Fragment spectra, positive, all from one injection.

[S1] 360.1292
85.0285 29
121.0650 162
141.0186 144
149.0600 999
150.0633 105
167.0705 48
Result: Likely formula C15H18O9 ([M+NH4]+, ion C15H22NO9+). Confidence 0.99. Elutes at 3.2 min.
Fragment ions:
- 121.0650 C8H9O+
- 141.0186 C6H5O4+
- 149.0600 C9H9O2+
- 167.0705 C9H11O3+ (loss of C6H11NO6)

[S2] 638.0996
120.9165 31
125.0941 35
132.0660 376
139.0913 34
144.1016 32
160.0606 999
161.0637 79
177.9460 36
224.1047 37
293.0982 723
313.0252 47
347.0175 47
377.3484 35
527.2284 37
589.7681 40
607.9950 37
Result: Unassigned. Elutes at 3.2 min.

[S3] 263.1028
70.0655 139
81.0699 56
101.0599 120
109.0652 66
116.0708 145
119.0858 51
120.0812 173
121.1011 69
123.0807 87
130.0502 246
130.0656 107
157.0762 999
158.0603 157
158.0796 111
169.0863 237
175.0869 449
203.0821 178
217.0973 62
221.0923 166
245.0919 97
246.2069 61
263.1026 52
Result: Composition C13H15N2O4+; not identified further. Class: Indoles and derivatives. Confidence 1.00. Elutes at 3.2 min.
Fragment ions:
- 70.0655 C4H8N+ (loss of C9H7NO4)
- 81.0699 C6H9+ (loss of C7H6N2O4)
- 101.0599 C5H9O2+ (loss of C8H6N2O2)
- 109.0652 C7H9O+ (loss of C6H6N2O3)
- 116.0708 C5H10NO2+ (loss of C8H5NO2)
- 119.0858 C9H11+ (loss of C4H4N2O4)
- 120.0812 C8H10N+ (loss of C5H5NO4)
- 121.1011 C9H13+ (loss of C4H2N2O4)
- 123.0807 C8H11O+ (loss of C5H4N2O3)
- 130.0502 C5H8NO3+ (loss of C8H7NO)
- 130.0656 C9H8N+ (loss of C4H7NO4)
- 157.0762 C10H9N2+ (loss of C3H6O4)
- 158.0603 C10H8NO+ (loss of C3H7NO3)
- 169.0863 C9H13O3+ (loss of C4H2N2O)
- 175.0869 C10H11N2O+ (loss of C3H4O3)
- 203.0821 C11H11N2O2+ (loss of C2H4O2)
- 217.0973 C12H13N2O2+ (loss of CH2O2)
- 221.0923 C11H13N2O3+ (loss of C2H2O)
- 245.0919 C13H13N2O3+ (loss of H2O)
- 263.1026 precursor

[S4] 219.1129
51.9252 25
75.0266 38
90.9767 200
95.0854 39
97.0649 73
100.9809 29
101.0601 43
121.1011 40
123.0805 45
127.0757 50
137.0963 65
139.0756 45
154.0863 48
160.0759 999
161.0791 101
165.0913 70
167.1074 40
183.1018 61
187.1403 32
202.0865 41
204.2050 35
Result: Composition C12H15N2O2+; not identified further. Class: Indoles and derivatives. May be an in-source fragment. Confidence 1.00. Elutes at 3.3 min.
Fragment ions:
- 97.0649 C6H9O+ (loss of C6H6N2O)
- 101.0601 C5H9O2+ (loss of C7H6N2)
- 123.0805 C8H11O+ (loss of C4H4N2O)
- 127.0757 C7H11O2+ (loss of C5H4N2)
- 137.0963 C9H13O+ (loss of C3H2N2O)
- 139.0756 C8H11O2+ (loss of C4H4N2)
- 154.0863 C8H12NO2+ (loss of C4H3N)
- 160.0759 C10H10NO+ (loss of C2H5NO)
- 165.0913 C10H13O2+ (loss of C2H2N2)
- 202.0865 C12H12NO2+ (loss of NH3)

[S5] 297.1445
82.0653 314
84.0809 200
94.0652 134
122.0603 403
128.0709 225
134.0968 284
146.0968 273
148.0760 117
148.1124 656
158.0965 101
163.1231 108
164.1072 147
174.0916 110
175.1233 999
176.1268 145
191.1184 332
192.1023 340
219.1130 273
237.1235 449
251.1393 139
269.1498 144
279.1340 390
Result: Likely formula C14H20N2O5 ([M+H]+, ion C14H21N2O5+). Confidence 0.77. Elutes at 3.3 min.
Possible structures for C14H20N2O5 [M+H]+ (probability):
- CC(=O)NC(CCCCn1c(C=O)ccc1CO)C(=O)O (in silico) 0.07
- CC(=O)OCc1ccc(C=O)n1CCCCC(N)C(=O)O (in silico) 0.03
- something else 0.90
Fragment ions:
- 82.0653 C5H8N+
- 84.0809 C5H10N+
- 94.0652 C6H8N+
- 122.0603 C7H8NO+ (loss of C7H13NO4)
- 128.0709 C6H10NO2+ (loss of C8H11NO3)
- 134.0968 C9H12N+ (loss of C5H9NO5)
- 146.0968 C10H12N+ (loss of C4H9NO5)
- 148.0760 C9H10NO+ (loss of C5H11NO4)
- 148.1124 C10H14N+ (loss of C4H7NO5)
- 158.0965 C11H12N+ (loss of C3H9NO5)
- 163.1231 C10H15N2+ (loss of C4H6O5)
- 164.1072 C10H14NO+ (loss of C4H7NO4)
- 174.0916 C11H12NO+ (loss of C3H9NO4)
- 175.1233 C11H15N2+ (loss of C3H6O5)
- 191.1184 C11H15N2O+ (loss of C3H6O4)
- 192.1023 C11H14NO2+ (loss of C3H7NO3)
- 219.1130 C12H15N2O2+ (loss of C2H6O3)
- 237.1235 C12H17N2O3+ (loss of C2H4O2)
- 251.1393 C13H19N2O3+ (loss of CH2O2)
- 269.1498 C13H21N2O4+ (loss of CO)
- 279.1340 C14H19N2O4+ (loss of H2O)

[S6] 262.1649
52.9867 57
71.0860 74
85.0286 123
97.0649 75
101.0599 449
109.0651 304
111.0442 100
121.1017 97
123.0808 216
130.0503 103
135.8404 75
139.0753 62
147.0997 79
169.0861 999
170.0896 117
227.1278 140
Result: Likely formula C12H20O5 ([M+NH4]+, ion C12H24NO5+). Confidence 0.94. Elutes at 3.4 min.
Fragment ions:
- 71.0860 C5H11+ (loss of C7H13NO5)
- 85.0286 C4H5O2+ (loss of C8H19NO3)
- 97.0649 C6H9O+ (loss of C6H15NO4)
- 101.0599 C5H9O2+ (loss of C7H15NO3)
- 109.0651 C7H9O+ (loss of C5H15NO4)
- 111.0442 C6H7O2+ (loss of C6H17NO3)
- 121.1017 C9H13+ (loss of C3H11NO5)
- 123.0808 C8H11O+ (loss of C4H13NO4)
- 139.0753 C8H11O2+ (loss of C4H13NO3)
- 169.0861 C9H13O3+ (loss of C3H11NO2)
- 227.1278 C12H19O4+ (loss of H2O + NH3)

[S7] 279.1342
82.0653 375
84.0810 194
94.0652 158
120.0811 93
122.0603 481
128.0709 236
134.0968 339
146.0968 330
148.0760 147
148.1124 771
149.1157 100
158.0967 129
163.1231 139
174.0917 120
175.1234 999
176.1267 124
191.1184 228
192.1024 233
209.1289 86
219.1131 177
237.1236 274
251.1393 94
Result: Ion formula probably C14H19N2O4+. Confidence 0.52. Co-elutes with S5, which gives this ion as a fragment: possibly formed in the source. Elutes at 3.4 min.
Fragment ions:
- 82.0653 C5H8N+ (loss of C9H11NO4)
- 84.0810 C5H10N+ (loss of C9H9NO4)
- 94.0652 C6H8N+ (loss of C8H11NO4)
- 120.0811 C8H10N+ (loss of C6H9NO4)
- 122.0603 C7H8NO+ (loss of C7H11NO3)
- 128.0709 C6H10NO2+ (loss of C8H9NO2)
- 134.0968 C9H12N+ (loss of C5H7NO4)
- 146.0968 C10H12N+ (loss of C4H7NO4)
- 148.0760 C9H10NO+ (loss of C5H9NO3)
- 148.1124 C10H14N+ (loss of C4H5NO4)
- 158.0967 C11H12N+ (loss of C3H7NO4)
- 163.1231 C10H15N2+ (loss of C4H4O4)
- 174.0917 C11H12NO+ (loss of C3H7NO3)
- 175.1234 C11H15N2+ (loss of C3H4O4)
- 191.1184 C11H15N2O+ (loss of C3H4O3)
- 192.1024 C11H14NO2+ (loss of C3H5NO2)
- 209.1289 C11H17N2O2+ (loss of C3H2O2)
- 219.1131 C12H15N2O2+ (loss of C2H4O2)
- 237.1236 C12H17N2O3+ (loss of C2H2O)
- 251.1393 C13H19N2O3+ (loss of CO)

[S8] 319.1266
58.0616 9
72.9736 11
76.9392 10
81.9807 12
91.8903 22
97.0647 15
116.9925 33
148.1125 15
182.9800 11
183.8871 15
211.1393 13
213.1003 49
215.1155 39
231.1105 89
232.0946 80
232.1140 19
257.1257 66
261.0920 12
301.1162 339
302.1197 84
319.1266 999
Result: Likely formula C14H20N2O5 ([M+Na]+, ion C14H20N2NaO5+). Confidence 0.92. Elutes at 3.4 min.
Possible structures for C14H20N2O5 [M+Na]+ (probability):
- CC(=O)NC(CCCCn1c(C=O)ccc1CO)C(=O)O (in silico) 0.20
- CC=CC1CC(C(=O)O)N2C(=O)CC(O)C(NC(C)=O)C12 0.07
- something else 0.73
Fragment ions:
- 97.0647 C6H9O+
- 116.9925 C2HN2O4+
- 148.1125 C10H14N+ (loss of C4H6NNaO5)
- 213.1003 C11H14N2NaO+ (loss of C3H6O4)
- 215.1155 C11H16N2NaO+ (loss of C3H4O4)
- 231.1105 C11H16N2NaO2+ (loss of C3H4O3)
- 232.0946 C11H15NNaO3+ (loss of C3H5NO2)
- 257.1257 C13H18N2NaO2+ (loss of CH2O3)
- 301.1162 C14H18N2NaO4+ (loss of H2O)
- 319.1266 precursor

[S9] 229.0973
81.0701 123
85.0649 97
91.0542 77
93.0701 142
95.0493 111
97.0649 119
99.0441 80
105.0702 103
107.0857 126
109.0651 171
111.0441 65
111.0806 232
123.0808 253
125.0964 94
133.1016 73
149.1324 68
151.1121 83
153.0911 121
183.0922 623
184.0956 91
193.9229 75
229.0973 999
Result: Composition C13H13N2O2+; not identified further. Confidence 1.00. Elutes at 3.4 min.
Fragment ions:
- 81.0701 C6H9+ (loss of C7H4N2O2)
- 85.0649 C5H9O+ (loss of C8H4N2O)
- 91.0542 C7H7+ (loss of C6H6N2O2)
- 93.0701 C7H9+ (loss of C6H4N2O2)
- 95.0493 C6H7O+ (loss of C7H6N2O)
- 97.0649 C6H9O+ (loss of C7H4N2O)
- 99.0441 C5H7O2+ (loss of C8H6N2)
- 105.0702 C8H9+ (loss of C5H4N2O2)
- 109.0651 C7H9O+ (loss of C6H4N2O)
- 111.0441 C6H7O2+ (loss of C7H6N2)
- 133.1016 C10H13+ (loss of C3N2O2)
- 183.0922 C12H11N2+ (loss of CH2O2)
- 229.0973 precursor

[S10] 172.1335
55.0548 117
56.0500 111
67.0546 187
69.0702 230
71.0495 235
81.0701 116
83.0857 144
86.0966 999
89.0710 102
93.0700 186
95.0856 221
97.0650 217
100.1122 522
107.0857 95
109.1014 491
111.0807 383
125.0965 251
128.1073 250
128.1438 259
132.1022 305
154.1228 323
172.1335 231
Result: Composition C9H18NO2+; not identified further. Confidence 0.99. Elutes at 3.4 min.
Fragment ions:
- 55.0548 C4H7+ (loss of C5H11NO2)
- 56.0500 C3H6N+ (loss of C6H12O2)
- 67.0546 C5H7+ (loss of C4H11NO2)
- 69.0702 C5H9+ (loss of C4H9NO2)
- 71.0495 C4H7O+ (loss of C5H11NO)
- 81.0701 C6H9+ (loss of C3H9NO2)
- 83.0857 C6H11+ (loss of C3H7NO2)
- 86.0966 C5H12N+ (loss of C4H6O2)
- 93.0700 C7H9+ (loss of C2H9NO2)
- 95.0856 C7H11+ (loss of C2H7NO2)
- 97.0650 C6H9O+ (loss of C3H9NO)
- 100.1122 C6H14N+ (loss of C3H4O2)
- 107.0857 C8H11+ (loss of CH7NO2)
- 109.1014 C8H13+ (loss of CH5NO2)
- 111.0807 C7H11O+ (loss of C2H7NO)
- 125.0965 C8H13O+ (loss of CH5NO)
- 128.1073 C7H14NO+ (loss of C2H4O)
- 128.1438 C8H18N+ (loss of CO2)
- 132.1022 C6H14NO2+ (loss of C3H4)
- 154.1228 C9H16NO+ (loss of H2O)
- 172.1335 precursor

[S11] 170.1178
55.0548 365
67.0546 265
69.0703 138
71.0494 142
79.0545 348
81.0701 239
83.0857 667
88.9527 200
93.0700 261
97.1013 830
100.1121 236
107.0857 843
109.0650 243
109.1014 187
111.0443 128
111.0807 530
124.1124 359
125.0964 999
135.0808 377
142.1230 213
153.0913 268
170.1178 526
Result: Composition C9H16NO2+; not identified further. Confidence 1.00. Elutes at 3.5 min.
Possible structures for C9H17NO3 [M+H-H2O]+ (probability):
- 9-amino-9-oxononanoic acid, NC(=O)CCCCCCCC(=O)O 0.10
- something else 0.90
Fragment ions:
- 55.0548 C4H7+ (loss of C5H9NO2)
- 67.0546 C5H7+ (loss of C4H9NO2)
- 69.0703 C5H9+ (loss of C4H7NO2)
- 71.0494 C4H7O+ (loss of C5H9NO)
- 79.0545 C6H7+ (loss of C3H9NO2)
- 81.0701 C6H9+ (loss of C3H7NO2)
- 83.0857 C6H11+ (loss of C3H5NO2)
- 93.0700 C7H9+ (loss of C2H7NO2)
- 97.1013 C7H13+ (loss of C2H3NO2)
- 100.1121 C6H14N+ (loss of C3H2O2)
- 107.0857 C8H11+ (loss of CH5NO2)
- 109.0650 C7H9O+ (loss of C2H7NO)
- 109.1014 C8H13+ (loss of CH3NO2)
- 111.0443 C6H7O2+ (loss of C3H9N)
- 111.0807 C7H11O+ (loss of C2H5NO)
- 124.1124 C8H14N+ (loss of CH2O2)
- 125.0964 C8H13O+ (loss of CH3NO)
- 135.0808 C9H11O+ (loss of H2O + NH3)
- 142.1230 C8H16NO+ (loss of CO)
- 153.0913 C9H13O2+ (loss of NH3)
- 170.1178 precursor

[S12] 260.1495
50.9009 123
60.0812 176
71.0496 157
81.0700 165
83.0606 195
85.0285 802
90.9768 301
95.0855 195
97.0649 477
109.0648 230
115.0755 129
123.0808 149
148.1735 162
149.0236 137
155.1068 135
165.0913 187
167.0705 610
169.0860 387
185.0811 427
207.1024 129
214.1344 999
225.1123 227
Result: CAR 5:1;O, C12H21NO5, [M+H]+; acylcarnitine by its class-specific fragments. Elutes at 3.6 min.
Fragment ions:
- 60.0812 C3H10N+
- 71.0496 C4H7O+ (loss of C8H15NO4)
- 81.0700 C6H9+ (loss of C6H13NO5)
- 85.0285 C4H5O2+ (loss of C8H17NO3)
- 95.0855 C7H11+ (loss of C5H11NO5)
- 97.0649 C6H9O+ (loss of C6H13NO4)
- 109.0648 C7H9O+ (loss of C5H13NO4)
- 115.0755 C6H11O2+ (loss of C6H11NO3)
- 123.0808 C8H11O+ (loss of C4H11NO4)
- 155.1068 C9H15O2+ (loss of C3H7NO3)
- 165.0913 C10H13O2+ (loss of C2H9NO3)
- 167.0705 C9H11O3+ (loss of C3H11NO2)
- 169.0860 C9H13O3+ (loss of C3H9NO2)
- 185.0811 C9H13O4+ (loss of C3H9NO)
- 207.1024 C12H15O3+ (loss of 2 H2O + NH3)
- 225.1123 C12H17O4+ (loss of H2O + NH3)

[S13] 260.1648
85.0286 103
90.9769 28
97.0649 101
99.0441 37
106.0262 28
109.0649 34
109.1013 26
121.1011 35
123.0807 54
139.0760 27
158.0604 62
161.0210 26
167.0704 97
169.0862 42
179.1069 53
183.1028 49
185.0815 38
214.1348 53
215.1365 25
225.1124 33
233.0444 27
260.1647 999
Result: Composition C16H22NO2+; not identified further. Confidence 0.94. Elutes at 3.6 min.
Fragment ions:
- 85.0286 C4H5O2+ (loss of C12H17N)
- 97.0649 C6H9O+ (loss of C10H13NO)
- 99.0441 C5H7O2+ (loss of C11H15N)
- 109.0649 C7H9O+ (loss of C9H13NO)
- 109.1013 C8H13+ (loss of C8H9NO2)
- 121.1011 C9H13+ (loss of C7H9NO2)
- 123.0807 C8H11O+ (loss of C8H11NO)
- 139.0760 C8H11O2+ (loss of C8H11N)
- 158.0604 C10H8NO+ (loss of C6H14O)
- 179.1069 C11H15O2+ (loss of C5H7N)
- 214.1348 C15H18O+•
- 260.1647 precursor

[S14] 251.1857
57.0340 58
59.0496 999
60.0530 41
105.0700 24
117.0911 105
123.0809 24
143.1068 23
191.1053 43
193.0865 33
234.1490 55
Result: Likely formula C12H26O5 ([M+H]+, ion C12H27O5+). Class: Organooxygen compounds. Confidence 0.97. Elutes at 3.6 min.
Possible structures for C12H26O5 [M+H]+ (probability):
- Tetrapropylene glycol, CC(O)COC(C)COC(C)COC(C)CO 0.48
- CC(O)COCC(C)OC(C)COCC(C)O 0.05
- 1-[2-[2-(2-hydroxypropoxy)propoxy]propoxy]propan-2-ol, CC(O)COCC(C)OCC(C)OCC(C)O 0.04
- CC(O)COC(C)COCC(C)OCC(C)O 0.04
- something else 0.39
Fragment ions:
- 57.0340 C3H5O+ (loss of C9H22O4)
- 59.0496 C3H7O+ (loss of C9H20O4)
- 117.0911 C6H13O2+ (loss of C6H14O3)

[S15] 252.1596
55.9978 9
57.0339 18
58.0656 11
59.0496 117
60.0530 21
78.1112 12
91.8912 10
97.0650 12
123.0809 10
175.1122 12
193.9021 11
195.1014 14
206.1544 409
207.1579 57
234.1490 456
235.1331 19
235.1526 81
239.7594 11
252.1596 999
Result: Likely formula C14H21NO3 ([M+H]+, ion C14H22NO3+). Confidence 0.90. Elutes at 3.7 min.
Possible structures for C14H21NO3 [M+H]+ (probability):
- CC(C)CC(NCCc1ccc(O)cc1)C(=O)O 0.10
- 8-(5-hydroxy-6-methyl-2-pyridinyl)octanoic acid, Cc1nc(CCCCCCCC(=O)O)ccc1O 0.06
- 2-[(2-hydroxy-2-phenylethyl)amino]-4-methylpentanoic acid, CC(C)CC(NCC(O)c1ccccc1)C(=O)O 0.05
- something else 0.79
Fragment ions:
- 59.0496 C3H7O+ (loss of C11H15NO2)
- 206.1544 C13H20NO+ (loss of CH2O2)
- 234.1490 C14H20NO2+ (loss of H2O)
- 235.1331 C14H19O3+ (loss of NH3)
- 252.1596 precursor

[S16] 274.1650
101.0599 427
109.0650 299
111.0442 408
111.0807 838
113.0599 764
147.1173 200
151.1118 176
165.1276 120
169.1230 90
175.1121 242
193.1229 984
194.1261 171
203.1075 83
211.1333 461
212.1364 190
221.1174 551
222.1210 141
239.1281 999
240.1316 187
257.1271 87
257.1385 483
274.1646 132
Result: Composition C13H24NO5+; not identified further. Confidence 1.00. Elutes at 4.0 min.
Fragment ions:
- 101.0599 C5H9O2+ (loss of C8H15NO3)
- 109.0650 C7H9O+ (loss of C6H15NO4)
- 111.0442 C6H7O2+ (loss of C7H17NO3)
- 111.0807 C7H11O+ (loss of C6H13NO4)
- 113.0599 C6H9O2+ (loss of C7H15NO3)
- 147.1173 C11H15+ (loss of C2H9NO5)
- 151.1118 C10H15O+ (loss of C3H9NO4)
- 165.1276 C11H17O+ (loss of C2H7NO4)
- 169.1230 C10H17O2+ (loss of C3H7NO3)
- 175.1121 C12H15O+ (loss of CH9NO4)
- 193.1229 C12H17O2+ (loss of CH7NO3)
- 203.1075 C13H15O2+ (loss of H9NO3)
- 211.1333 C12H19O3+ (loss of CH5NO2)
- 221.1174 C13H17O3+ (loss of 2 H2O + NH3)
- 239.1281 C13H19O4+ (loss of H2O + NH3)
- 257.1385 C13H21O5+ (loss of NH3)
- 274.1646 precursor

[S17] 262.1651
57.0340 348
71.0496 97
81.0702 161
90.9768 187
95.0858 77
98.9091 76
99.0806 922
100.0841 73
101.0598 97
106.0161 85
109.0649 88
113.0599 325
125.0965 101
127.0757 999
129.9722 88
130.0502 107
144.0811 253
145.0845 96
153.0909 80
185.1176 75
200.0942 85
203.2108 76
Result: Composition C12H24NO5+; not identified further. Confidence 1.00. Elutes at 4.1 min.
Fragment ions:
- 57.0340 C3H5O+
- 71.0496 C4H7O+ (loss of C8H17NO4)
- 81.0702 C6H9+ (loss of C6H15NO5)
- 95.0858 C7H11+ (loss of C5H13NO5)
- 99.0806 C6H11O+ (loss of C6H13NO4)
- 101.0598 C5H9O2+ (loss of C7H15NO3)
- 109.0649 C7H9O+ (loss of C5H15NO4)
- 113.0599 C6H9O2+ (loss of C6H15NO3)
- 125.0965 C8H13O+ (loss of C4H11NO4)
- 127.0757 C7H11O2+ (loss of C5H13NO3)
- 153.0909 C9H13O2+ (loss of C3H11NO3)
- 185.1176 C10H17O3+ (loss of C2H7NO2)

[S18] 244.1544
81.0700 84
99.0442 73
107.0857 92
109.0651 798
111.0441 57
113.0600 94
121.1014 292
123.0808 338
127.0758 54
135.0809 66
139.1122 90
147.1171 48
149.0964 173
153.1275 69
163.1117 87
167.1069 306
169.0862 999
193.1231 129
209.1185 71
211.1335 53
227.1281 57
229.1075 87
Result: Composition C12H22NO4+; not identified further. Confidence 1.00. Elutes at 4.1 min.
Fragment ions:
- 81.0700 C6H9+ (loss of C6H13NO4)
- 99.0442 C5H7O2+ (loss of C7H15NO2)
- 107.0857 C8H11+ (loss of C4H11NO4)
- 109.0651 C7H9O+ (loss of C5H13NO3)
- 111.0441 C6H7O2+ (loss of C6H15NO2)
- 113.0600 C6H9O2+ (loss of C6H13NO2)
- 121.1014 C9H13+ (loss of C3H9NO4)
- 123.0808 C8H11O+ (loss of C4H11NO3)
- 127.0758 C7H11O2+ (loss of C5H11NO2)
- 135.0809 C9H11O+ (loss of C3H11NO3)
- 139.1122 C9H15O+ (loss of C3H7NO3)
- 147.1171 C11H15+ (loss of CH7NO4)
- 149.0964 C10H13O+ (loss of C2H9NO3)
- 153.1275 C10H17O+ (loss of C2H5NO3)
- 163.1117 C11H15O+ (loss of CH7NO3)
- 167.1069 C10H15O2+ (loss of C2H7NO2)
- 169.0862 C9H13O3+ (loss of C3H9NO)
- 209.1185 C12H17O3+ (loss of H2O + NH3)
- 227.1281 C12H19O4+ (loss of NH3)

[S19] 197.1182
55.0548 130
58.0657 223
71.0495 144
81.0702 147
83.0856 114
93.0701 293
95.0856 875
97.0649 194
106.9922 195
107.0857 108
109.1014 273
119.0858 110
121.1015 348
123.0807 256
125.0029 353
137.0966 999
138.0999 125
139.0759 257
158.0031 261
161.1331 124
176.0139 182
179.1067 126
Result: Composition C11H17O3+; not identified further. Confidence 0.98. Elutes at 4.1 min.
Fragment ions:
- 55.0548 C4H7+ (loss of C7H10O3)
- 71.0495 C4H7O+ (loss of C7H10O2)
- 81.0702 C6H9+ (loss of C5H8O3)
- 83.0856 C6H11+ (loss of C5H6O3)
- 93.0701 C7H9+ (loss of C4H8O3)
- 95.0856 C7H11+ (loss of C4H6O3)
- 97.0649 C6H9O+ (loss of C5H8O2)
- 107.0857 C8H11+ (loss of C3H6O3)
- 109.1014 C8H13+ (loss of C3H4O3)
- 119.0858 C9H11+ (loss of C2H6O3)
- 121.1015 C9H13+ (loss of C2H4O3)
- 123.0807 C8H11O+ (loss of C3H6O2)
- 137.0966 C9H13O+ (loss of C2H4O2)
- 139.0759 C8H11O2+ (loss of C3H6O)
- 179.1067 C11H15O2+ (loss of H2O)

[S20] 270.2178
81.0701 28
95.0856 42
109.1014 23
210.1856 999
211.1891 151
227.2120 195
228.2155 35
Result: Likely formula C14H27N3O2 ([M+H]+, ion C14H28N3O2+). Confidence 0.90. Elutes at 4.1 min.
Fragment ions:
- 95.0856 C7H11+ (loss of C7H17N3O2)
- 210.1856 C13H24NO+ (loss of CH4N2O)
- 227.2120 C13H27N2O+ (loss of HNCO)

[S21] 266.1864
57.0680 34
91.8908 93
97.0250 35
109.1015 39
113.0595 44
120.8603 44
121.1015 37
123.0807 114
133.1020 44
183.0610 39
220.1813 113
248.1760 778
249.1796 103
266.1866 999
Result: Likely formula C14H23N3O2 ([M+H]+, ion C14H24N3O2+). Confidence 0.82. Elutes at 4.2 min.
Fragment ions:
- 109.1015 C8H13+ (loss of C6H11N3O2)
- 113.0595 C6H9O2+ (loss of C8H15N3)
- 121.1015 C9H13+ (loss of C5H11N3O2)
- 123.0807 C8H11O+ (loss of C6H13N3O)
- 133.1020 C10H13+ (loss of C4H11N3O2)
- 220.1813 C13H22N3+ (loss of CH2O2)
- 248.1760 C14H22N3O+ (loss of H2O)
- 266.1866 precursor

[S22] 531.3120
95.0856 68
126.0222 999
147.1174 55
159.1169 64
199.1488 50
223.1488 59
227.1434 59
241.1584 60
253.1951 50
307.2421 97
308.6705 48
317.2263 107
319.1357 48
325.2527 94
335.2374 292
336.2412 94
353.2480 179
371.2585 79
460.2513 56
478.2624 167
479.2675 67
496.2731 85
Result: Likely formula C26H43NO7S ([M+NH4]+, ion C26H47N2O7S+). Class: Steroids and steroid derivatives. Confidence 0.93. Elutes at 4.3 min.
Possible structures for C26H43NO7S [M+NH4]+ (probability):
- CC(CCC(=O)NCCS(=O)(=O)O)C1CCC2C3C(=O)C(O)C4CC(O)CCC4(C)C3CCC12C (in silico) 0.14
- 7-oxo-taurodeoxycholate, CC(CCC(=O)NCCS(=O)(=O)O)C1CCC2C3C(=O)CC4CC(O)CCC4(C)C3CC(O)C12C 0.14
- something else 0.72
Fragment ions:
- 95.0856 C7H11+
- 126.0222 C2H8NO3S+
- 147.1174 C11H15+
- 159.1169 C12H15+
- 199.1488 C15H19+
- 227.1434 C16H19O+
- 241.1584 C17H21O+
- 253.1951 C19H25+
- 325.2527 C23H33O+
- 371.2585 C24H35O3+ (loss of C2H12N2O4S)
- 460.2513 C26H38NO4S+ (loss of H9NO3)
- 478.2624 C26H40NO5S+ (loss of 2 H2O + NH3)
- 496.2731 C26H42NO6S+ (loss of H2O + NH3)

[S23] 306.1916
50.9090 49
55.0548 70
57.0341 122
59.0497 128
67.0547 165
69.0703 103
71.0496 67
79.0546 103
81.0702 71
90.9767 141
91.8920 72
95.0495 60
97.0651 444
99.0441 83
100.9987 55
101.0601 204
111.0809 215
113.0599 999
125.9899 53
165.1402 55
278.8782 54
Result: Likely formula C14H24O6 ([M+NH4]+, ion C14H28NO6+). Confidence 0.94. Elutes at 4.5 min.
Fragment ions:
- 55.0548 C4H7+
- 57.0341 C3H5O+
- 59.0497 C3H7O+
- 67.0547 C5H7+
- 69.0703 C5H9+
- 71.0496 C4H7O+
- 79.0546 C6H7+
- 81.0702 C6H9+
- 95.0495 C6H7O+
- 97.0651 C6H9O+
- 99.0441 C5H7O2+
- 101.0601 C5H9O2+
- 111.0809 C7H11O+ (loss of C7H17NO5)
- 113.0599 C6H9O2+ (loss of C8H19NO4)

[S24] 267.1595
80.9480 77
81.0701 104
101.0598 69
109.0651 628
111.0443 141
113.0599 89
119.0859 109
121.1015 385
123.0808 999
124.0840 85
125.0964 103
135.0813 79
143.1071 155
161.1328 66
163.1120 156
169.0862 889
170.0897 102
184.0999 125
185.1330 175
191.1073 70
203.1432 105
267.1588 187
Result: Composition C15H23O4+; not identified further. Confidence 1.00. Elutes at 4.7 min.
Fragment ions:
- 81.0701 C6H9+ (loss of C9H14O4)
- 101.0598 C5H9O2+ (loss of C10H14O2)
- 109.0651 C7H9O+ (loss of C8H14O3)
- 111.0443 C6H7O2+ (loss of C9H16O2)
- 113.0599 C6H9O2+ (loss of C9H14O2)
- 119.0859 C9H11+ (loss of C6H12O4)
- 121.1015 C9H13+ (loss of C6H10O4)
- 123.0808 C8H11O+ (loss of C7H12O3)
- 125.0964 C8H13O+ (loss of C7H10O3)
- 135.0813 C9H11O+ (loss of C6H12O3)
- 143.1071 C8H15O2+ (loss of C7H8O2)
- 161.1328 C12H17+ (loss of C3H6O4)
- 163.1120 C11H15O+ (loss of C4H8O3)
- 169.0862 C9H13O3+ (loss of C6H10O)
- 185.1330 C14H17+ (loss of CH6O4)
- 191.1073 C12H15O2+ (loss of C3H8O2)
- 203.1432 C14H19O+ (loss of CH2O2 + H2O)
- 267.1588 precursor

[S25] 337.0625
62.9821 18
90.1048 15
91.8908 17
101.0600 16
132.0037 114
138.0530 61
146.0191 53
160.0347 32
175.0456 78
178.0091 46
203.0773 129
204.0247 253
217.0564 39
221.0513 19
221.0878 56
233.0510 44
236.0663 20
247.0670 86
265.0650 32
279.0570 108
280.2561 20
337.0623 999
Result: Unassigned. Elutes at 4.7 min.

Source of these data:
Sample origin: Rattus norvegicus
Mass spectrometer: Q Exactive
Sex: female
Dataset: Nicotine Feeding Response Metabolomics
MassIVE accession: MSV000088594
